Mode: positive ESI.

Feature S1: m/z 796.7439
{"MZ": [71.085, 298.341, 363.182, 495.440, 523.470, 524.472, 551.505, 552.504, 796.739], "abundance": [54, 37, 51, 31, 1000, 43, 690, 40, 680], "assignment": ["C5H11+", "", "", "", "C33H63O4+", "", "C35H67O4+", "", "precursor"]}
-> Level 3: TG 46:0 | C49H94O6 | [M+NH4]+. Only the total of carbons and double bonds is known. Elutes at 9.3 min.

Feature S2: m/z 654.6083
{"MZ": [71.085, 299.256, 327.289, 339.293, 355.322, 367.321, 381.333, 395.351, 619.565, 620.562], "abundance": [69, 165, 330, 115, 103, 115, 84, 97, 1000, 119], "assignment": ["C5H11+", "", "C20H39O3+", "C24H37N+•", "C22H43O3+", "C23H43O3+", "", "C25H47O3+", "C40H75O4+ loss of H2O + NH3", "C39H74NO4+ loss of CH6O"]}
-> [M+NH4]+ of DG 37:1, C40H76O5 (rule-based lipid annotation). Elutes at 7.2 min.

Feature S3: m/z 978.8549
{"MZ": [69.069, 83.084, 311.236, 623.503, 633.581, 634.582, 651.530, 705.581, 961.864, 978.848], "abundance": [51, 46, 108, 70, 303, 79, 39, 38, 33, 1000], "assignment": ["", "", "C22H31O+", "C41H67O4+", "C41H77O4+", "", "C43H71O4+", "C47H77O4+", "", "precursor"]}
-> Lipid: TG 60:7 (C63H108O6, [M+NH4]+). Only the total of carbons and double bonds is known. Elutes at 8.0 min.

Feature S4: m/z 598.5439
{"MZ": [299.259, 311.259, 312.263, 313.275, 325.274, 327.289, 339.291, 340.298, 563.504, 564.509], "abundance": [811, 81, 52, 606, 555, 119, 708, 50, 1000, 232], "assignment": ["C18H35O3+", "C19H35O3+", "", "C19H37O3+", "C20H37O3+", "C20H39O3+", "C21H39O3+", "", "C36H67O4+ loss of H2O + NH3", ""]}
-> DG 33:1, C36H68O5, [M+NH4]+; diacylglycerol by its class-specific fragments. Elutes at 6.8 min.

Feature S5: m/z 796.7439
{"MZ": [115.077, 221.228, 522.457, 523.474, 524.474, 551.503, 552.508, 796.738], "abundance": [61, 80, 50, 1000, 132, 630, 117, 714], "assignment": ["", "C16H29+", "", "C33H63O4+", "", "C35H67O4+", "", "precursor"]}
-> Level 3: TG 46:0 | C49H94O6 | [M+NH4]+. Elutes at 8.5 min.

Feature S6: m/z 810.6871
{"MZ": [184.073, 198.221, 278.285, 619.625, 630.618, 632.634, 646.553, 648.631, 780.552, 810.682], "abundance": [16, 27, 27, 29, 187, 32, 21, 27, 18, 1000], "assignment": ["", "C13H28N+", "C19H36N+", "", "C42H80NO2+", "C42H82NO2+", "C41H74O5+•", "C42H82NO3+", "", "precursor"]}
-> [M+H]+ of HexCer 42:2;O2, C48H91NO8. (p = 0.99). Elutes at 7.2 min.

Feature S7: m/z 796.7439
{"MZ": [403.244, 523.474, 524.476, 551.503, 623.516, 796.740], "abundance": [47, 1000, 169, 273, 30, 507], "assignment": ["", "C33H63O4+", "", "C35H67O4+", "", "precursor"]}
-> [M+NH4]+ of TG 46:0, C49H94O6 (rule-based lipid annotation). Sum composition; the individual chains are not resolved. Elutes at 9.0 min.

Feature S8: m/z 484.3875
{"MZ": [73.066, 89.060, 90.061, 133.086, 167.023, 168.109, 177.110, 193.160, 227.081, 359.136], "abundance": [263, 1000, 112, 339, 41, 53, 107, 125, 388, 77], "assignment": ["C4H9O+", "C4H9O2+", "", "C6H13O3+", "", "", "", "C13H21O+", "", ""]}
-> Ion C24H54NO8+, likely [M+NH4]+ of C24H50O8; structure open. Likely class: Organooxygen compounds. (p = 0.91). Elutes at 7.3 min.
Possible structures for C24H50O8 [M+NH4]+ (probability): CCCCCCCCCCOCCOCCOCCOCCOCCOCCOCCO 30%; CCCCCC(CCC)COCCOCCOCCOCCOCCOCCOCCO 5%; CCCCCCCCC(C)OCCOCCOCCOCCOCCOCCOCCO (in silico) 4%; something else 61%

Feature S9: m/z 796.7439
{"MZ": [286.243, 523.400, 523.471, 524.475, 551.500, 796.740], "abundance": [84, 21, 1000, 91, 522, 752], "assignment": ["", "", "C33H63O4+", "", "C35H67O4+", "precursor"]}
-> [M+NH4]+ of TG 46:0, C49H94O6 (rule-based lipid annotation). Elutes at 7.9 min.

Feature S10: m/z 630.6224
{"MZ": [97.102, 179.129, 252.269, 264.269, 282.278, 283.285, 287.241, 612.611, 613.610, 630.620], "abundance": [44, 53, 68, 634, 57, 30, 32, 103, 32, 1000], "assignment": ["C7H13+", "", "C17H34N+", "C18H34N+", "C18H36NO+", "", "", "", "", "precursor"]}
-> The ion is C42H80NO2+. Another ion of the same compound would help confirm this. (p = 0.95). Elutes at 7.2 min.

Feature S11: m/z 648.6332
{"MZ": [83.086, 264.269, 265.282, 283.284, 366.372, 600.609, 612.607, 613.610, 630.619, 631.622], "abundance": [10, 327, 14, 12, 12, 12, 97, 38, 1000, 132], "assignment": ["", "C18H34N+", "", "", "", "", "C42H78NO+ loss of 2 H2O", "", "C42H80NO2+ loss of H2O", ""]}
-> The ion is C42H82NO3+. Likely class: Sphingolipids. (p = 1.00). Elutes at 7.2 min.

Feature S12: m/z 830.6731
{"MZ": [125.056, 184.073, 185.071, 366.372, 549.486, 650.635, 668.654, 723.445, 812.695, 814.667], "abundance": [121, 1000, 201, 112, 128, 317, 396, 117, 147, 134], "assignment": ["", "C5H15NO4P+", "", "C24H48NO+", "C35H65O4+", "", "C42H86NO4+", "", "", ""]}
-> PC 39:1, C47H92NO8P, [M+H]+; phosphatidylcholine by its class-specific fragments. Elutes at 7.1 min.

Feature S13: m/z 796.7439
{"MZ": [71.085, 111.113, 137.095, 523.423, 523.472, 524.474, 537.489, 551.505, 552.509, 645.291], "abundance": [67, 35, 56, 35, 1000, 159, 66, 251, 50, 44], "assignment": ["C5H11+", "", "C9H13O+", "", "C33H63O4+", "", "C34H65O4+", "C35H67O4+", "", ""]}
-> Lipid: TG 46:0 (C49H94O6, [M+NH4]+). Elutes at 9.0 min.

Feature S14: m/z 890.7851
{"MZ": [571.472, 577.516, 578.521, 591.499, 593.508, 617.510, 855.740, 873.751, 874.748, 890.775], "abundance": [230, 684, 140, 674, 263, 500, 147, 448, 133, 1000], "assignment": ["", "C37H69O4+", "", "C37H67O5+", "", "C39H69O5+", "C55H99O6+ loss of H2O + NH3", "C55H101O7+ loss of NH3", "C54H100NO7+ loss of CH4", "precursor"]}
-> Ion C55H104NO7+, likely [M+NH4]+ of C55H100O7; structure open. Likely class: Glycerolipids. (p = 0.91). Elutes at 7.6 min.

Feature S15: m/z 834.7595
{"MZ": [184.069, 535.472, 537.493, 549.479, 551.502, 561.489, 563.504, 575.504, 577.520, 834.753], "abundance": [76, 151, 112, 92, 148, 262, 239, 80, 147, 1000], "assignment": ["", "C34H63O4+", "", "", "C35H67O4+", "C36H65O4+", "C36H67O4+", "C37H67O4+", "C37H69O4+", "precursor"]}
-> [M+NH4]+ of TG 49:2, C52H96O6 (rule-based lipid annotation). Elutes at 7.9 min.

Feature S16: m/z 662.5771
{"MZ": [81.070, 95.085, 203.180, 269.226, 287.237, 341.305, 361.274, 495.267, 551.328, 607.390], "abundance": [98, 151, 173, 115, 112, 1000, 156, 146, 194, 142], "assignment": ["C6H9+", "C7H11+", "C15H23+", "C20H29+", "C20H31O+", "C21H41O3+", "C23H37O3+", "", "", ""]}
-> Lipid: DG 18:0_20:4 (C41H72O5, [M+NH4]+). Chain lengths come from the fragments; sn-positions and double-bond positions are open. Elutes at 7.0 min.

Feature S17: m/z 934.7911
{"MZ": [265.251, 271.317, 311.235, 339.290, 472.236, 589.527, 635.500, 651.523, 917.771, 934.786], "abundance": [122, 94, 151, 90, 154, 345, 101, 99, 191, 1000], "assignment": ["C18H33O+", "", "C22H31O+", "C21H39O3+", "", "", "C42H67O4+", "C42H69NO4+•", "", "precursor"]}
-> The ion is C60H104NO6+. Likely class: Glycerolipids. (p = 1.00). Elutes at 7.8 min.

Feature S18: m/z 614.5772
{"MZ": [71.086, 81.070, 95.086, 239.238, 313.275, 314.278, 341.306, 342.309, 579.536, 580.539], "abundance": [64, 45, 34, 38, 1000, 81, 961, 104, 653, 106], "assignment": ["C5H11+", "C6H9+", "", "", "C19H37O3+", "", "C21H41O3+", "", "C37H71O4+ loss of H2O + NH3", ""]}
-> Fragments are those of a diacylglycerol. Mass fits DG 16:0_18:0, C37H72O5, as [M+NH4]+. Elutes at 7.2 min.

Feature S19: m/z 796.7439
{"MZ": [421.233, 523.471, 524.116, 524.189, 524.480, 551.502, 552.509, 717.341, 761.467, 796.739], "abundance": [71, 1000, 45, 43, 185, 301, 136, 28, 28, 646], "assignment": ["", "C33H63O4+", "", "", "", "C35H67O4+", "", "", "", "precursor"]}
-> [M+NH4]+ of TG 46:0, C49H94O6 (rule-based lipid annotation). Elutes at 8.8 min.

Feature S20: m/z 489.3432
{"MZ": [123.043, 135.077, 195.100, 231.084, 453.225, 489.340], "abundance": [89, 101, 157, 75, 122, 1000], "assignment": ["C7H7O2+", "", "", "C8H16NaO6+", "", "precursor"]}
-> Ion C24H50NaO8+, likely [M+Na]+ of C24H50O8; structure open. Likely class: Organooxygen compounds. Another ion of the same compound would help confirm this. (p = 0.92). Elutes at 9.0 min.

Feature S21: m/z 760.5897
{"MZ": [86.097, 147.082, 184.075, 496.347, 680.477, 760.585], "abundance": [186, 54, 1000, 100, 57, 319], "assignment": ["", "", "C12H10NO+", "", "", "precursor"]}
-> phosphatidylcholine; PC 34:1; C42H82NO8P; [M+H]+. Elutes at 7.9 min.

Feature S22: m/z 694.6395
{"MZ": [337.273, 339.289, 340.292, 367.322, 368.326, 395.353, 397.373, 659.596, 660.600, 677.609], "abundance": [84, 833, 50, 100, 58, 895, 64, 1000, 160, 77], "assignment": ["C21H37O3+", "C21H39O3+", "", "C23H43O3+", "", "C25H47O3+", "", "C43H79O4+ loss of H2O + NH3", "", "C43H81O5+ loss of NH3"]}
-> [M+NH4]+ of DG 18:1_22:1, C43H80O5 (rule-based lipid annotation). Elutes at 7.4 min.

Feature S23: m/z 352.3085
{"MZ": [71.086, 89.059, 133.086, 151.095, 195.123, 222.197, 335.280], "abundance": [26, 386, 724, 86, 1000, 212, 193], "assignment": ["", "", "", "C6H15O4+", "C8H19O5+", "", "C18H39O5+ loss of NH3"]}
-> Ion C18H42NO5+, likely [M+NH4]+ of C18H38O5; structure open. Likely class: Organooxygen compounds. (p = 0.94). Elutes at 8.5 min.
Possible structures for C18H38O5 [M+NH4]+ (probability): 2-[2-[2-(2-decoxyethoxy)ethoxy]ethoxy]ethanol, CCCCCCCCCCOCCOCCOCCOCCO 19%; 2-[2-[2-[2-(8-methylnonoxy)ethoxy]ethoxy]ethoxy]ethanol, CC(C)CCCCCCCOCCOCCOCCOCCO 5%; something else 76%

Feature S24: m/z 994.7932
{"MZ": [95.086, 217.151, 221.082, 243.176, 311.240, 649.517, 657.587, 695.498, 977.765, 994.788], "abundance": [66, 68, 59, 70, 58, 307, 60, 92, 76, 1000], "assignment": ["C7H11+", "", "C12H13O4+", "", "", "C43H69O4+", "", "C47H67O4+", "C65H101O6+ loss of NH3", "precursor"]}
-> triacylglycerol; TG 62:13; C65H100O6; [M+NH4]+. Elutes at 7.7 min.

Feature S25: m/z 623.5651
{"MZ": [285.235, 293.283, 313.274, 314.274, 339.290, 341.305, 367.320, 605.552, 605.612, 623.559], "abundance": [123, 121, 732, 120, 393, 629, 561, 1000, 172, 769], "assignment": ["", "C20H37O+", "C19H37O3+", "", "C21H39O3+", "C21H41O3+", "C23H43O3+", "C39H73O4+ loss of H2O", "", "precursor"]}
-> Ion C39H75O5+, likely [M+H]+ of C39H74O5; structure open. Likely class: Glycerolipids. (p = 0.94). Elutes at 7.1 min.

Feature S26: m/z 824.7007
{"MZ": [164.010, 264.267, 385.273, 523.472, 551.500, 644.628, 646.655, 662.646, 765.614, 824.693], "abundance": [44, 54, 39, 52, 77, 180, 43, 71, 61, 1000], "assignment": ["", "C18H34N+", "C25H37O3+", "C33H63O4+", "C35H67O4+", "C47H80+•", "", "C43H84NO3+", "", "precursor"]}
-> hexosylceramide; HexCer 18:1;O2/25:1; C49H93NO8; [M+H]+. Elutes at 7.2 min.

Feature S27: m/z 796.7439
{"MZ": [137.132, 495.401, 523.473, 524.482, 537.486, 551.506, 552.509, 617.503, 796.740], "abundance": [65, 45, 1000, 159, 13, 524, 23, 37, 556], "assignment": ["C10H17+", "", "C33H63O4+", "", "", "C35H67O4+", "", "", "precursor"]}
-> [M+NH4]+ of TG 46:0, C49H94O6 (rule-based lipid annotation). Elutes at 8.2 min.

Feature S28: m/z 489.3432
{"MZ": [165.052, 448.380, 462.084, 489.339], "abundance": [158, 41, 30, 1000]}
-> Ion C24H50NaO8+, likely [M+Na]+ of C24H50O8; structure open. Likely class: Organooxygen compounds. Another ion of the same compound would help confirm this. (p = 0.92). Elutes at 9.0 min.

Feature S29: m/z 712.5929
{"MZ": [67.054, 81.070, 109.100, 171.116, 293.227, 311.238, 367.321, 368.324, 385.277, 386.277], "abundance": [61, 113, 88, 81, 63, 87, 1000, 86, 153, 61], "assignment": ["C5H7+", "C6H9+", "C8H13+", "C13H15+", "C22H29+", "C22H31O+", "C23H43O3+", "", "C28H35N+•", ""]}
-> Ion C45H78NO5+, likely [M+NH4]+ of C45H74O5; structure open. Likely class: Glycerolipids. (p = 0.96). Elutes at 6.9 min.

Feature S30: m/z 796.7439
{"MZ": [111.116, 270.312, 495.435, 523.472, 524.476, 524.952, 551.502, 552.510, 655.544], "abundance": [38, 22, 62, 1000, 89, 14, 540, 105, 51], "assignment": ["", "", "", "C33H63O4+", "", "", "C35H67O4+", "", ""]}
-> [M+NH4]+ of TG 46:0, C49H94O6 (rule-based lipid annotation). Elutes at 9.3 min.

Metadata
Mass spectrometer: 6560 Q-TOF LC/MS
Study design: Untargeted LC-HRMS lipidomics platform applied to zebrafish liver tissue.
Sample metadata: run type: pooled QC
Study: Lipidomics of zebrafish liver tissues
Tags: lipidomics
